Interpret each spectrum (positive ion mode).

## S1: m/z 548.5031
107.0493:72[C7H7O+] 149.0597:85[C9H9O2+] 163.1111:12[C11H15O+] 167.0699:39[C9H11O3+] 205.1225:10[C13H17O2+] 219.1676:7 419.3511:100[C27H47O3+] 475.4158:57[C31H55O3+ (loss of C4H11N)] 531.4781:6[C35H63O3+ (loss of NH3)] 548.5102:13
Annotation: The ion is C35H66NO3+. Likely class: Fatty Acyls. Retention 11.6 min.

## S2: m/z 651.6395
100.1128:11[C6H14N+] 352.3537:12 364.3591:5[C24H46NO+] 369.3788:8 369.3976:13 381.3837:31[C24H49N2O+] 616.5024:18 617.4981:4 633.6266:100[C41H81N2O2+ (loss of H2O)] 651.6350:54[C41H83N2O3+ precursor]
Annotation: C41H83N2O3+; most likely C41H82N2O3 as [M+H]+. No structure assigned. Likely class: Fatty Acyls. Retention 10.3 min.

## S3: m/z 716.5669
282.2786:7[C18H36NO+] 384.3256:6[C26H42NO+] 401.3460:5 536.5015:100[C34H66NO3+] 554.5120:94[C34H68NO4+] 639.5673:6 681.6252:8 699.6038:6 699.6472:4 716.5658:12[C40H78NO9+ precursor]
Annotation: C40H78NO9+; most likely C40H77NO9 as [M+H]+. No structure assigned. Likely class: Sphingolipids. Retention 10.7 min.

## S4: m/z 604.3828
87.0465:12 163.0740:11[C10H11O2+] 177.1270:43[C12H17O+] 207.1037:53 219.1427:11 263.1652:100[C16H23O3+] 467.3736:33[C28H51O5+] 475.2247:24 569.4702:17 604.3823:77[C34H54NO8+ precursor]
Annotation: The ion is C34H54NO8+. Likely class: Benzene and substituted derivatives. Retention 10.1 min.

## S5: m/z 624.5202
311.2575:5[C19H35O3+] 311.2684:3 312.3251:100[C20H42NO+] 312.3654:5 313.2758:5 313.3296:100 335.2561:8[C21H35O3+] 571.4729:11[C37H63O4+ (loss of 2 H2O + NH3)] 589.4803:10[C37H65O5+ (loss of H2O + NH3)] 606.5048:4
Annotation: The ion is C37H70NO6+. Likely class: Glycerolipids. Retention 9.8 min.

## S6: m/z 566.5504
195.0338:10 266.2843:6[C18H36N+] 284.2869:7 284.2972:7[C18H38NO+] 306.3088:5 314.3025:5[C19H40NO2+] 324.3262:11[C21H42NO+] 530.5097:6 548.5351:100[C36H70NO2+ (loss of H2O)] 566.5458:45[C36H72NO3+ precursor]
Annotation: C36H72NO3+; most likely C36H71NO3 as [M+H]+. No structure assigned. Likely class: Sphingolipids. Retention 11.5 min.

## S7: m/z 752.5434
563.5009:100[C36H67O4+] 645.6078:3 645.6267:6 665.6453:4 675.6645:6 675.6996:4 693.6778:10
Annotation: [M+NH4]+ of PG 33:1, C39H75O10P (rule-based lipid annotation). Retention 12.2 min.

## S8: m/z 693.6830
364.3548:6[C24H46NO+] 381.3866:18[C24H49N2O+] 394.4105:3 411.4308:18[C26H55N2O+] 423.3604:3 663.4427:3 675.6745:100[C44H87N2O2+ (loss of H2O)] 693.6838:35[C44H89N2O3+ precursor]
Annotation: Best ion formula, uncertain: C44H89N2O3+. Retention 11.0 min.

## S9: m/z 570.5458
101.0618:4 133.0865:4 145.0682:4 181.0832:10 294.3135:4 312.3298:7 534.5206:8[C35H68NO2+ (loss of 2 H2O)] 535.4611:6 552.5334:100[C35H70NO3+ (loss of H2O)] 570.5543:24
Annotation: C35H72NO4+; most likely C35H71NO4 as [M+H]+. No structure assigned. Likely class: Sphingolipids. Retention 11.5 min.

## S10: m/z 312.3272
41.0422:2 43.0574:3 57.0709:4[C4H9+] 69.0699:2[C5H9+] 71.0868:3[C5H11+] 74.0607:4[C3H8NO+] 88.0761:17[C4H10NO+] 102.0911:10[C5H12NO+] 116.1064:4[C6H14NO+] 312.3227:100[C20H42NO+ precursor]
Annotation: The ion is C20H42NO+. Likely class: Fatty Acyls. Co-elutes with S5, which gives this ion as a fragment: possibly formed in the source. Retention 9.8 min.

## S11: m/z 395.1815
69.0708:2[C5H9+] 83.0491:2[C5H7O+] 147.0810:2[C10H11O+] 169.1026:1[C13H13+] 171.1179:1[C13H15+] 173.0952:3 186.1296:2 241.1905:1 323.2581:1 395.1795:100[C22H28NaO5+ precursor]
Annotation: The ion is C22H28NaO5+. Another ion of the same compound would help confirm this. Retention 10.2 min.

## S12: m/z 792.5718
603.5323:100[C39H71O4+] 603.5819:5[C37H80O3P+] 667.6139:3 707.6017:60 724.6052:63 775.3986:5 792.5642:12
Annotation: PG 36:2, C42H79O10P, [M+NH4]+; phosphatidylglycerol (or its isomer BMP) by its class-specific fragments. Retention 13.5 min.

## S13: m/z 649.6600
100.1127:7[C6H14N+] 366.3686:11 383.3974:47[C24H51N2O+] 649.6564:100[C42H85N2O2+ precursor]
Annotation: C42H85N2O2+; most likely C42H84N2O2 as [M+H]+. No structure assigned. Likely class: Fatty Acyls. Retention 12.4 min.
Possible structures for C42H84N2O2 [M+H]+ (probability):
  N-[6-(octadecanoylamino)hexyl]octadecanamide, CCCCCCCCCCCCCCCCCC(=O)NCCCCCCNC(=O)CCCCCCCCCCCCCCCCC: 0.57
  none of these: 0.43

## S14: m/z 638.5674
265.2602:6 339.2887:100[C21H39O3+] 356.3680:13 381.3881:8 382.3869:16 603.5286:90[C39H71O4+ (loss of H2O + NH3)] 620.6147:61 621.4891:9 621.5460:7[C39H73O5+ (loss of NH3)] 638.5753:11[C39H76NO5+ precursor]
Annotation: Best ion formula, uncertain: C39H76NO5+. Retention 12.0 min.

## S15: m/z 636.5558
95.0883:7 263.2314:9 337.2766:76 339.2885:82[C21H39O3+] 601.4738:14 601.5193:100[C39H69O4+ (loss of H2O + NH3)] 619.4794:9 619.5085:16 619.5339:14[C39H71O5+ (loss of NH3)] 636.5486:13[C39H74NO5+ precursor]
Annotation: The ion is C39H74NO5+. Likely class: Glycerolipids. Retention 11.5 min.

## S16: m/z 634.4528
45.0366:4 89.0607:17[C4H9O2+] 133.0876:35 173.0847:16 247.2045:19[C17H27O+] 291.2344:82[C19H31O2+] 617.4449:100
Annotation: The ion is C33H64NO10+. Likely class: Phenol ethers. Retention 13.0 min.

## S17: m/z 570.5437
133.0656:4[C9H9O+] 266.2833:9[C18H36N+] 284.2909:16 286.2751:12[C17H36NO2+] 298.3083:4 534.5211:9[C35H68NO2+ (loss of 2 H2O)] 535.4587:7 552.5362:100[C35H70NO3+ (loss of H2O)] 570.5448:12[C35H72NO4+ precursor]
Annotation: [M+H]+ of Cer 35:0;O3, C35H71NO4. Retention 11.1 min.

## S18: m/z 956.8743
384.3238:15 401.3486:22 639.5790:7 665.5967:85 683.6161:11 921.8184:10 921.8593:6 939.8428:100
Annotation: No confident match or formula. Retention 12.3 min.

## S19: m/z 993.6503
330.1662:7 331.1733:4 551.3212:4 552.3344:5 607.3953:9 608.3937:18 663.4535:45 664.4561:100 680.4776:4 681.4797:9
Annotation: No confident match or formula. Retention 10.9 min.

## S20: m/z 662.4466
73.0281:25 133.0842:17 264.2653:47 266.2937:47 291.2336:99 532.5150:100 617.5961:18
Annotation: Unknown. Retention 11.4 min.

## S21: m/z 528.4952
181.0916:8 228.2334:4[C14H30NO+] 264.2658:4 266.2823:22[C18H36N+] 282.2874:5 284.2940:15[C18H38NO+] 510.4831:100[C32H64NO3+ (loss of H2O)] 511.3802:5 511.3983:5 528.4901:23
Annotation: C32H66NO4+; most likely C32H65NO4 as [M+H]+. No structure assigned. Likely class: Sphingolipids. Retention 10.5 min.

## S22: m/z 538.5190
281.0471:8 282.0540:4 282.2780:100[C18H36NO+] 283.0577:12 283.2647:8[C18H35O2+] 300.2865:24 538.5111:8
Annotation: C34H68NO3+; most likely C34H67NO3 as [M+H]+. No structure assigned. Likely class: Fatty Acyls. Retention 11.7 min.
Possible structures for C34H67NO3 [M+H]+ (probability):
  2-(hexadecanoylamino)ethyl hexadecanoate, CCCCCCCCCCCCCCCC(=O)NCCOC(=O)CCCCCCCCCCCCCCC: 0.50
  CCCCCCCCCCCCCCCC(=O)NCCCCCCCCCCCCCCCCCC(=O)O (in silico): 0.03
  none of these: 0.47

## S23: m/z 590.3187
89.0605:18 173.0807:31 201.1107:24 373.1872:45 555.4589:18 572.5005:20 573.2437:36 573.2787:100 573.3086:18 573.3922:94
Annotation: Unassigned. Retention 10.6 min.

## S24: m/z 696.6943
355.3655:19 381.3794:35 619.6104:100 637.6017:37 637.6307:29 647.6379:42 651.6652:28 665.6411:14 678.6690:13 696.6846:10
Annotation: No confident match or formula. Retention 13.1 min.

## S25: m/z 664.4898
80.0512:9 102.1304:8 121.0636:9[C8H9O+] 523.4564:63 523.4715:90[C33H63O4+] 523.5304:6 646.6270:100 646.6517:20 647.6641:7 664.4865:20[C35H71NO8P+ precursor]
Annotation: PE 30:0, C35H70NO8P, [M+H]+; phosphatidylethanolamine by its class-specific fragments. Retention 10.8 min.

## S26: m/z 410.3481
87.0439:9[C4H7O2+] 89.0602:29 101.0694:3 133.0838:16 134.0703:8 239.1508:21[C10H23O6+] 243.2364:16 393.3218:100[C21H45O6+ (loss of NH3)]
Annotation: C21H48NO6+; most likely C21H44O6 as [M+NH4]+. No structure assigned. Likely class: Organooxygen compounds. Retention 11.7 min.
Possible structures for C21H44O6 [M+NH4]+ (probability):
  2-[2-[2-[2-(2-undecoxyethoxy)ethoxy]ethoxy]ethoxy]ethanol, CCCCCCCCCCCOCCOCCOCCOCCOCCO: 0.46
  CCCCCCCC(C)CCOCCOCCOCCOCCOCCO: 0.04
  CC(C)CCCCCCCCOCCOCCOCCOCCOCCO: 0.03
  none of these: 0.47

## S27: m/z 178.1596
79.0554:14[C6H7+ (loss of C6H13N)] 91.0556:41[C7H7+ (loss of C5H13N)] 105.0690:17[C8H9+ (loss of C4H11N)] 117.0689:19 119.0521:14 133.1022:65[C10H13+ (loss of C2H7N)] 134.0976:31[C9H12N+ (loss of C3H8)] 163.1391:24 176.1413:17 178.1600:100[C12H20N+ precursor]
Annotation: C12H20N+; most likely C12H19N as [M+H]+. No structure assigned. Retention 11.8 min.
Possible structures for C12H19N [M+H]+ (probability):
  2,6-Diisopropylaniline, CC(C)c1cccc(C(C)C)c1N: 0.16
  2,4,6-triethylaniline, CCc1cc(CC)c(N)c(CC)c1: 0.06
  none of these: 0.78

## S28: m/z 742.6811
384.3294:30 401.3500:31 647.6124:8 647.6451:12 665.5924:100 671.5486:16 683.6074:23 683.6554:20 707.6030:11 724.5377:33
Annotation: Unknown. Retention 10.1 min.

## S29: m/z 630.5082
81.0716:11 259.2016:11 335.2567:42[C21H35O3+] 337.2710:100[C21H37O3+] 349.2679:10 577.5065:24 594.5226:11 595.4477:11 595.4738:35[C39H63O4+ (loss of H2O + NH3)] 613.4362:13
Annotation: The ion is C39H68NO5+. Likely class: Glycerolipids. Retention 10.4 min.

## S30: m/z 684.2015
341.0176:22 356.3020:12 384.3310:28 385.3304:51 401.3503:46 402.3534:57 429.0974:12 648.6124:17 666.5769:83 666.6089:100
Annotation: No annotation. Retention 10.2 min.

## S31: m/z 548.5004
259.2425:27[C19H31+] 264.2665:10[C18H34N+] 272.2585:32[C16H34NO2+] 272.2820:10 276.2693:89[C19H34N+] 294.2761:6 368.3160:21[C22H42NO3+] 530.4835:27 530.4978:20[C35H64NO2+ (loss of H2O)] 548.4997:100[C35H66NO3+ precursor]
Annotation: The ion is C35H66NO3+. Likely class: Sphingolipids. Retention 10.9 min.

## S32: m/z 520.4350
46.0672:19 71.0876:10 121.0635:13[C8H9O+] 149.0607:31[C9H9O2+] 177.0535:100[C10H9O3+] 195.0703:6 205.1214:6[C13H17O2+] 233.1133:37 233.1347:6 520.4391:57[C32H58NO4+ precursor]
Annotation: C32H58NO4+; most likely C32H54O4 as [M+NH4]+. No structure assigned. Retention 10.7 min.

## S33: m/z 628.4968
333.2437:25[C21H33O3+] 335.2559:100[C21H35O3+] 337.2701:29 575.4600:33 575.4827:21 592.5619:26 593.4540:45[C39H61O4+ (loss of H2O + NH3)] 593.5573:23 610.5615:46 628.4965:26[C39H66NO5+ precursor]
Annotation: Head-group and chain ions give diacylglycerol: DG 18:3_18:4, C39H62O5, [M+NH4]+. Retention 10.1 min.

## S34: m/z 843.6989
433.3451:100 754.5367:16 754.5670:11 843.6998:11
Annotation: The ion is C58H92NaO2+. Another ion of the same compound would help confirm this. Retention 10.4 min.

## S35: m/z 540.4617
121.1038:11 127.1121:33[C8H15O+] 155.1400:10 169.1208:12[C10H17O2+] 223.2064:73[C15H27O+] 237.2193:25[C16H29O+] 251.2005:82[C16H27O2+] 269.2102:100[C16H29O3+] 505.4264:42[C32H57O4+ (loss of H2O + NH3)] 523.4326:39[C32H59O5+ (loss of NH3)]
Annotation: C32H62NO5+; most likely C32H58O5 as [M+NH4]+. No structure assigned. Retention 10.0 min.

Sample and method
Source given for the study: unidentified soil organisms
Instrument: TripleTOF 5600
Material: soil
Method: positive mode, TripleTOF 5600
Title: Nitrogen deposition soil samples
Tags: untargeted soil metabolomics
